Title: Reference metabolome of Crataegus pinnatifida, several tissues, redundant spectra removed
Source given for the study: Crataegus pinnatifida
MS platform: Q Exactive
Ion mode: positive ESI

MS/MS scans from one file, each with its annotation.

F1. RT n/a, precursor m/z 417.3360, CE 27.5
**top, above 60% of base peak** 125.0960 [C8H13O+]
**high, 25-60%** 107.0858 [C8H11+] 417.3359 [precursor]
**mid, 5-25%** 269.2255 95.0858 [C7H11+] 81.0703 [C6H9+] 69.0705 [C5H9+] 55.0187 [C3H3O+] 121.1013 [C9H13+] 93.0703 [C7H9+] 109.1012 [C8H13+] 67.0549 [C5H7+] 119.0854 [C9H11+] 113.0962 [C7H13O+] 135.1165 [C10H15+] 305.2470 [C20H33O2+] 79.0547 [C6H7+] 381.3149 [C27H41O+]
-> Composition C27H45O3+; not identified further. (p = 1.00)

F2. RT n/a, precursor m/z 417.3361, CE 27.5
**top, above 60% of base peak** 95.0858 [C7H11+] 135.1167 [C10H15+] 107.0857 [C8H11+] 121.1012 [C9H13+] 93.0702 [C7H9+]
**high, 25-60%** 191.1791 [C14H23+] 81.0704 [C6H9+] 119.0856 [C9H11+] 399.3240 109.1014 [C8H13+] 133.1010 [C10H13+] 147.1167 [C11H15+] 105.0703 [C8H9+] 149.1325 [C11H17+]
**mid, 5-25%** 67.0548 [C5H7+] 55.0550 [C4H7+] 69.0705 [C5H9+] 159.1170 [C12H15+]
-> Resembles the [M+H-H2O]+ spectrum of ChenoDeoxyCholic acid (CC(CCC(=O)O)C1CCC2C3C(O)CC4CC(O)CCC4(C)C3CCC12C, m/z 375.2894); the precursor differs by +C3H6. That gives C27H45O3+. The link is tentative.

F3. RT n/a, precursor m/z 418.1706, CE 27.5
**top, above 60% of base peak** 152.0705 [C8H10NO2+] 108.0811 [C7H10N+] 418.1706 [precursor] 106.0654 [C7H8N+]
**high, 25-60%** 124.0757 [C7H10NO+] 134.0600 [C8H8NO+] 170.0808 [C8H12NO3+]
**mid, 5-25%** 85.0289 [C4H5O2+] 136.0756 [C8H10NO+] 59.0499 [C3H7O+] 69.0342 [C4H5O+] 400.1610 [C18H26NO9+] 97.0287 [C5H5O2+] 127.0391 [C6H7O3+] 87.0446 [C4H7O2+] 123.0678 81.0340 [C5H5O+] 163.0388 [C9H7O3+]
-> Composition C18H28NO10+; not identified further. (p = 0.99)

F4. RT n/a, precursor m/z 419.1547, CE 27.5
**top, above 60% of base peak** 121.0285 [C7H5O2+]
**mid, 5-25%** 139.0388 [C7H7O3+] 95.0495 [C6H7O+] 283.0807 [C13H15O7+] 81.0340 [C5H5O+] 85.0288 [C4H5O2+]
**low, below 5%** 97.0286 265.0706
-> Likely formula C18H26O11 ([M+H]+, ion C18H27O11+). Likely class: Fatty Acyls. (p = 0.99).
Structure candidates for C18H26O11 [M+H]+, most likely first: CC(O)(COC1OC(COC(=O)c2ccc(O)cc2)C(O)C(O)C1O)C(O)CO 21%; none of these 79%

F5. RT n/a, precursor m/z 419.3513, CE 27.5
**top, above 60% of base peak** 153.0544 [C8H9O3+]
**mid, 5-25%** 419.3513 [precursor] 125.0597 [C7H9O2+]
**low, below 5%** 99.0444 [C5H7O2+] 111.0443 141.0546
-> Likely formula C27H46O3 ([M+H]+, ion C27H47O3+). (p = 0.90).
Structure candidates for C27H46O3 [M+H]+, most likely first: CCCCCCCCCCCCCCCCCCCCC1=CC(=O)C=C(OC)C1=O (in silico) 8%; COc1c(O)cc(O)cc1CCC(C)CCCC(C)CCCC(C)CCC=C(C)C 4%; none of these 88%

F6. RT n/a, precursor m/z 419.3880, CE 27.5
**top, above 60% of base peak** 153.0910 [C9H13O2+] 135.0802 [C9H11O+] 107.0857 [C8H11+] 419.3899 [precursor]
**high, 25-60%** 401.3774 [C28H49O+] 111.0805 [C7H11O+] 69.0705 [C5H9+] 57.0708 [C4H9+] 123.0803 [C8H11O+] 83.0861 [C6H11+] 55.0551 [C4H7+] 149.0956 [C10H13O+] 125.0959 [C8H13O+] 97.1015 [C7H13+] 121.1012 [C9H13+]
**mid, 5-25%** 81.0705 [C6H9+] 95.0859 [C7H11+] 109.1011 [C8H13+]
-> Composition C28H51O2+; not identified further. Likely class: Prenol lipids. (p = 1.00)

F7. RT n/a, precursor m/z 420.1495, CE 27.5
**top, above 60% of base peak** 161.0594 [C10H9O2+] 133.0646 [C9H9O+]
**high, 25-60%** 105.0701 [C8H9+] 193.0856 [C11H13O3+]
**mid, 5-25%** 167.0700 [C9H11O3+] 385.1116 251.0909 [C13H15O5+] 307.0809 [C15H15O7+] 115.0543 [C9H7+] 261.0753 [C14H13O5+] 205.0854 [C12H13O3+] 233.0443 145.0645 [C10H9O+] 207.0644 [C11H11O4+] 420.1540 [precursor] 289.0707 [C15H13O6+] 123.0438 [C7H7O2+] 233.0804
-> Likely formula C17H22O11 ([M+NH4]+, ion C17H26NO11+). Likely class: Organooxygen compounds. (p = 0.98)

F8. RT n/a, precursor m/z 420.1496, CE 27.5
**top, above 60% of base peak** 107.0493 [C7H7O+]
**mid, 5-25%** 209.0804 [C11H13O4+] 227.0907 [C11H15O5+]
**low, below 5%** 141.0180 [C6H5O4+] 85.0288
-> Likely formula C17H22O11 ([M+NH4]+, ion C17H26NO11+). Likely class: Organooxygen compounds. (p = 0.99)

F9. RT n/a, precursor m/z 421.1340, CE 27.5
**top, above 60% of base peak** 127.0389 [C6H7O3+]
**low, below 5%** 73.0290 85.0290 [C4H5O2+] 57.0343 [C3H5O+]
-> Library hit: Cc1occc(=O)c1OC1OC(COC2OCC(O)(CO)C2O)C(O)C(O)C1O; C17H24O12; [M+H]+. Stereochemistry is not determined. Class: Organooxygen compounds.

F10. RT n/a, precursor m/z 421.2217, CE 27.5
**top, above 60% of base peak** 93.0702 [C7H9+]
**high, 25-60%** 107.0857 [C8H11+] 385.2005 [C23H29O5+] 367.1897 [C23H27O4+] 109.0649 [C7H9O+] 105.0702 [C8H9+] 91.0546 [C7H7+] 131.0855 [C10H11+]
**mid, 5-25%** 79.0547 [C6H7+] 145.1011 [C11H13+] 339.1959 [C22H27O3+] 81.0704 [C6H9+] 143.0854 [C11H11+] 321.1851 [C22H25O2+] 119.0855 [C9H11+] 135.0802 [C9H11O+] 125.0596 [C7H9O2+] 403.2083
-> Likely formula C23H32O7 ([M+H]+, ion C23H33O7+). Likely class: Steroids and steroid derivatives. (p = 0.84).
Structure candidates for C23H32O7 [M+H]+, most likely first: CC12CCC3C(CCC4(O)CC(O)CCC34C(=O)O)C1(O)CCC2C1=CC(=O)OC1 21%; CC12CC(O)C(O)CC1CCC1C2C(=O)C(O)C2(C)C(C3=CC(=O)OC3)CCC12O (in silico) 3%; none of these 76%

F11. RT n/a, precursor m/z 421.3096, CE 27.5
**top, above 60% of base peak** 421.3082 [precursor]
**high, 25-60%** 95.0858 [C7H11+] 107.0857 [C8H11+] 169.1007 [C13H13+] 133.1010 [C10H13+] 119.0855 [C9H11+] 157.1010 [C12H13+] 239.1787 [C18H23+] 375.3039 [C28H39+] 69.0705 [C5H9+] 285.1846 [C19H25O2+] 145.1011 [C11H13+] 93.0702 [C7H9+] 81.0703 [C6H9+] 121.1009 [C9H13+] 183.1165 [C14H15+] 105.0701 [C8H9+] 195.1167 [C15H15+]
-> Composition C29H41O2+; not identified further. (p = 1.00)

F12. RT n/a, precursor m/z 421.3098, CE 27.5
**top, above 60% of base peak** 421.3083 [precursor] 95.0859 [C7H11+]
**high, 25-60%** 107.0858 [C8H11+] 169.1009 [C13H13+] 133.1011 [C10H13+] 93.0702 [C7H9+] 145.1010 [C11H13+] 119.0856 [C9H11+] 285.1841 [C19H25O2+] 375.3037 [C28H39+] 239.1786 [C18H23+] 81.0704 [C6H9+] 183.1166 [C14H15+] 105.0701 [C8H9+] 157.1007 [C12H13+] 237.1624 69.0705 [C5H9+] 121.1012 [C9H13+]
-> Composition C29H41O2+; not identified further. (p = 1.00)

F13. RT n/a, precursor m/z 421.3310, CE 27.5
**top, above 60% of base peak** 361.3098 [C24H41O2+] 107.0857 [C8H11+] 95.0860 [C7H11+] 343.2985 121.1013 [C9H13+]
**high, 25-60%** 119.0857 [C9H11+] 109.1015 [C8H13+] 81.0703 [C6H9+] 135.1168 [C10H15+] 93.0701 [C7H9+] 325.2876 133.1010 [C10H13+] 163.1483 [C12H19+] 147.1167 [C11H15+] 149.1321 [C11H17+] 189.1637 [C14H21+] 145.1008 [C11H13+] 69.0705 [C5H9+]
-> Composition C26H45O4+; not identified further. (p = 0.91)

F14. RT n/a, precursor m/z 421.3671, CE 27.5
**top, above 60% of base peak** 403.3561 [C27H47O2+] 421.3670 [precursor]
**high, 25-60%** 178.0985 [C11H14O2+•] 151.0752 [C9H11O2+]
**mid, 5-25%** 99.0443 [C5H7O2+] 177.0910 [C11H13O2+] 179.1064 [C11H15O2+] 163.0750 [C10H11O2+] 138.0675
**low, below 5%** 125.0598 [C7H9O2+] 80.0625 57.0707 95.0856
-> Composition C27H49O3+; not identified further. (p = 0.90).
Structure candidates for C27H48O3 [M+H]+, most likely first: 2-(2-hydroxyethyl)-5-nonadecylbenzene-1,3-diol, CCCCCCCCCCCCCCCCCCCc1cc(O)c(CCO)c(O)c1 7%; CCCCCCCCCC(O)CCCCCCCCCc1cc(O)c(C)c(OC)c1 (in silico) 3%; none of these 90%

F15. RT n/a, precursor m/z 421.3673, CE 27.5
**top, above 60% of base peak** 421.3667 [precursor] 93.0702 [C7H9+]
**high, 25-60%** 95.0859 [C7H11+] 139.0751 [C8H11O2+] 111.0807
**mid, 5-25%** 69.0706 [C5H9+] 153.0908 [C9H13O2+] 403.3564 67.0549 [C5H7+] 55.0551 [C4H7+] 83.0861 [C6H11+] 167.1063 [C10H15O2+] 181.1219 [C11H17O2+] 91.0546 [C7H7+] 57.0706 [C4H9+] 195.1374 [C12H19O2+] 81.0704 [C6H9+] 107.0857 [C8H11+]
-> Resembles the [M+H]+ spectrum of Cholestan-3-One (CC(C)CCCC(C)C1CCC2C3CCC4CC(=O)CCC4(C)C3CCC12C, m/z 387.3621); the precursor differs by +H2O2. So [M+H]+ of C27H48O3. The formula is firmer than the structure.

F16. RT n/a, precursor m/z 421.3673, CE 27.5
**top, above 60% of base peak** 421.3671 [precursor]
**high, 25-60%** 69.0705 [C5H9+] 139.0752 [C8H11O2+] 55.0550 [C4H7+]
**mid, 5-25%** 403.3585 [C27H47O2+] 83.0861 [C6H11+] 95.0858 [C7H11+] 81.0704 [C6H9+] 83.0132 [C4H3O2+] 93.0703 [C7H9+] 195.1376 [C12H19O2+] 181.1221 [C11H17O2+] 209.1537 [C13H21O2+] 109.1015 [C8H13+] 107.0860 [C8H11+] 125.0596 [C7H9O2+] 125.0960 [C8H13O+] 123.0802 [C8H11O+]
-> Composition C27H49O3+; not identified further. (p = 0.99)

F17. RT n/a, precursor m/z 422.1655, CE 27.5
**top, above 60% of base peak** 225.0754 [C11H13O5+] 193.0494 [C10H9O4+] 137.0596 [C8H9O2+]
**high, 25-60%** 165.0544 [C9H9O3+] 109.0650 [C7H9O+] 91.0546 [C7H7+] 85.0289 [C4H5O2+] 107.0494 [C7H7O+]
**mid, 5-25%** 147.0439 [C9H7O2+] 197.0805 [C10H13O4+] 135.0439 [C8H7O2+] 133.0283 119.0491 [C8H7O+] 207.0649 [C11H11O4+] 79.0546 [C6H7+] 81.0703 [C6H9+] 69.0342 [C4H5O+] 180.0412
-> Level 3: related to the [M+NH4]+ ion of Geniposide, COC(=O)C1=COC(OC2OC(CO)C(O)C(O)C2O)C2C(CO)=CCC12, with +O (+15.9949 Da). So [M+NH4]+ of C17H24O11. The scaffold is a hypothesis.

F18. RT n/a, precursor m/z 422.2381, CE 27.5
**top, above 60% of base peak** 95.0495 [C6H7O+]
**high, 25-60%** 225.1481 [C13H21O3+] 85.0289 [C4H5O2+]
**mid, 5-25%** 109.1014 [C8H13+] 123.0804 [C8H11O+] 83.0496 [C5H7O+] 153.0907 [C9H13O2+] 107.0857 [C8H11+] 55.0551 [C4H7+] 69.0341 [C4H5O+] 243.1586 [C13H23O4+] 99.0443 [C5H7O2+] 149.0958 [C10H13O+] 145.1010 [C11H13+] 169.1219 [C10H17O2+] 121.1011 [C9H13+] 97.0286 [C5H5O2+] 119.0854 [C9H11+]
-> Likely formula C19H32O9 ([M+NH4]+, ion C19H36NO9+). (p = 0.97)

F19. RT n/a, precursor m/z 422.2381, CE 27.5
**top, above 60% of base peak** 95.0495 [C6H7O+]
**high, 25-60%** 225.1481 [C13H21O3+] 85.0289 [C4H5O2+]
**mid, 5-25%** 109.1014 [C8H13+] 123.0804 [C8H11O+] 83.0496 [C5H7O+] 153.0907 [C9H13O2+] 107.0857 [C8H11+] 55.0551 [C4H7+] 69.0341 [C4H5O+] 243.1586 [C13H23O4+] 99.0443 [C5H7O2+] 149.0958 [C10H13O+] 145.1010 [C11H13+] 169.1219 [C10H17O2+] 121.1011 [C9H13+] 97.0286 [C5H5O2+] 119.0854 [C9H11+]
-> Likely formula C19H32O9 ([M+NH4]+, ion C19H36NO9+). (p = 0.97)

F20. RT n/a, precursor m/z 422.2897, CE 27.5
**top, above 60% of base peak** 149.0232 [C8H5O3+]
**mid, 5-25%** 71.0861 [C5H11+] 57.0706 [C4H9+] 71.0498 [C4H7O+] 121.0285 [C7H5O2+] 127.1117 [C8H15O+]
-> Likely formula C24H36O5 ([M+NH4]+, ion C24H40NO5+). Likely class: Benzene and substituted derivatives. (p = 0.91)

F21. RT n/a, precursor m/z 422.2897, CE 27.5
**top, above 60% of base peak** 149.0232 [C8H5O3+] 193.0493 [C10H9O4+] 422.2893 [precursor]
**high, 25-60%** 256.2628 [C16H34NO+]
**mid, 5-25%** 88.0761 [C4H10NO+] 70.0658 [C4H8N+] 102.0916 [C5H12NO+] 57.0706 [C4H9+]
-> Composition C24H40NO5+; not identified further. Likely class: Benzene and substituted derivatives. (p = 0.95)

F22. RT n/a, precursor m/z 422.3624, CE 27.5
**top, above 60% of base peak** 361.3092 [C24H41O2+] 107.0857 [C8H11+] 95.0858 [C7H11+] 325.2881 343.2992 [C24H39O+] 109.1014 [C8H13+] 135.1167 [C10H15+]
**high, 25-60%** 121.1011 [C9H13+] 119.0856 [C9H11+] 133.1009 [C10H13+] 81.0703 [C6H9+] 93.0701 [C7H9+] 163.1477 [C12H19+] 149.1323 [C11H17+] 147.1166 [C11H15+] 161.1324 [C12H17+] 175.1477 [C13H19+] 123.1167 [C9H15+]
-> Composition C26H48NO3+; not identified further. (p = 0.97)

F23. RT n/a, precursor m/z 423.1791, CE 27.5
**top, above 60% of base peak** 293.1159 [C11H21N2O5S+] 149.0742 [C5H13N2OS+] 91.0546 [C7H7+]
**high, 25-60%** 102.0375 [C4H8NS+] 405.1683 [C17H29N2O7S+] 126.0549 [C6H8NO2+] 78.0377 [C2H8NS+] 85.0289 [C4H5O2+] 103.0392 [C4H7O3+] 132.0476 [C5H10NOS+] 72.0450 [C3H6NO+]
**mid, 5-25%** 69.0341 [C4H5O+] 180.0652 [C9H10NO3+] 131.0635 [C5H11N2S+] 92.0578 99.0443 [C5H7O2+] 61.0114 [C2H5S+] 127.0388 [C6H7O3+]
-> Likely formula C17H30N2O8S ([M+H]+, ion C17H31N2O8S+). (p = 0.94).
Structure candidates for C17H30N2O8S [M+H]+, most likely first: CC(C)(CO)C(O)C(=O)NCCC(=O)NCCSC(=O)CC(O)CCC(=O)O 11%; CC(O)(CC(=O)O)CC(=O)SCCNC(=O)CCNC(=O)C(O)C(C)(C)CO (in silico) 5%; none of these 84%

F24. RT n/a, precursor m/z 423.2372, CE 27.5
**top, above 60% of base peak** 175.1477 [C13H19+]
**high, 25-60%** 93.0702 [C7H9+] 105.0701 [C8H9+] 81.0704 [C6H9+] 119.0855 [C9H11+] 387.2154 91.0546 [C7H7+] 133.1010 [C10H13+] 107.0856 [C8H11+] 369.2050 [C23H29O4+] 95.0858 [C7H11+] 147.1165 [C11H15+] 79.0547 [C6H7+] 121.1010 [C9H13+]
**mid, 5-25%** 145.1011 [C11H13+] 131.0853 [C10H11+] 201.1635 [C15H21+] 423.2381 [precursor]
-> Ion formula probably C23H35O7+. (p = 0.61)

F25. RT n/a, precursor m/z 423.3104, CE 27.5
**top, above 60% of base peak** 423.3102 [precursor] 123.0804 [C8H11O+]
**high, 25-60%** 179.1427 [C12H19O+] 95.0858 [C7H11+] 81.0704 [C6H9+] 107.0857 [C8H11+] 119.0855 [C9H11+] 93.0702 [C7H9+] 121.1012 [C9H13+] 109.1014 [C8H13+] 69.0705 [C5H9+] 133.1010 [C10H13+] 331.2622 145.1012 [C11H13+] 105.0701 [C8H9+]
**mid, 5-25%** 67.0549 [C5H7+] 109.0650 [C7H9O+] 147.1166 [C11H15+]
-> Composition C25H43O5+; not identified further. (p = 0.98)

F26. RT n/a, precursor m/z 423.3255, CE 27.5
**top, above 60% of base peak** 423.3245 [precursor] 119.0856 [C9H11+] 95.0858 [C7H11+] 107.0858 [C8H11+] 187.1478 [C14H19+]
**high, 25-60%** 189.1635 [C14H21+] 105.0702 [C8H9+] 133.1012 [C10H13+] 145.1011 [C11H13+] 81.0703 [C6H9+] 93.0702 [C7H9+] 121.1011 [C9H13+] 147.1166 [C11H15+] 109.1014 [C8H13+] 69.0705 [C5H9+] 201.1639 [C15H21+] 159.1164 [C12H15+] 377.3200 [C28H41+]
-> Composition C29H43O2+; not identified further. Likely class: Prenol lipids. (p = 1.00)

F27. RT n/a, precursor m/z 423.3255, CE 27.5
**top, above 60% of base peak** 189.1634 [C14H21+] 95.0858 [C7H11+] 107.0857 [C8H11+]
**high, 25-60%** 119.0857 [C9H11+] 81.0704 [C6H9+] 93.0703 [C7H9+] 423.3206 105.0701 [C8H9+] 109.1014 [C8H13+] 133.1010 [C10H13+] 67.0549 [C5H7+] 121.1013 [C9H13+] 145.1008 [C11H13+] 95.0495 [C6H7O+] 131.0855 [C10H11+] 69.0705 [C5H9+] 135.1166 [C10H15+] 147.1169 [C11H15+]
-> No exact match. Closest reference: enoxolone, CC1(C(=O)O)CCC2(C)CCC3(C)C(=CC(=O)C4C5(C)CCC(O)C(C)(C)C5CCC43C)C2C1 ([M+H-H2O]+ 453.3363), shifted by -30.0106 (-CH2O). That gives C29H43O2+. The link is tentative.

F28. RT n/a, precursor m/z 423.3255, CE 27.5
**top, above 60% of base peak** 423.3250 [precursor] 95.0859 [C7H11+]
**high, 25-60%** 119.0856 [C9H11+] 81.0704 [C6H9+] 107.0858 [C8H11+] 131.0856 [C10H11+] 109.1014 [C8H13+] 377.3200 [C28H41+] 145.1012 [C11H13+] 93.0703 [C7H9+] 69.0705 [C5H9+] 239.1796 [C18H23+] 105.0701 [C8H9+] 203.1428 [C14H19O+] 121.1012 [C9H13+] 133.1013 [C10H13+] 157.1011 [C12H13+] 135.1166 [C10H15+]
-> Composition C29H43O2+; not identified further. (p = 1.00)

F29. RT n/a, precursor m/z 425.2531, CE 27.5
**top, above 60% of base peak** 105.0701 [C8H9+] 371.2207 [C23H31O4+] 353.2104 [C23H29O3+] 145.1011 [C11H13+] 131.0854 [C10H11+] 119.0856 [C9H11+]
**high, 25-60%** 133.1010 [C10H13+] 93.0702 [C7H9+] 175.1116 [C12H15O+] 107.0857 [C8H11+] 91.0546 [C7H7+] 173.0958 [C12H13O+] 335.2005 [C23H27O2+] 143.0854 [C11H11+] 69.0342 [C4H5O+] 97.0287 [C5H5O2+] 79.0547 [C6H7+] 81.0703 [C6H9+]
-> Likely formula C23H36O7 ([M+H]+, ion C23H37O7+). (p = 0.84)
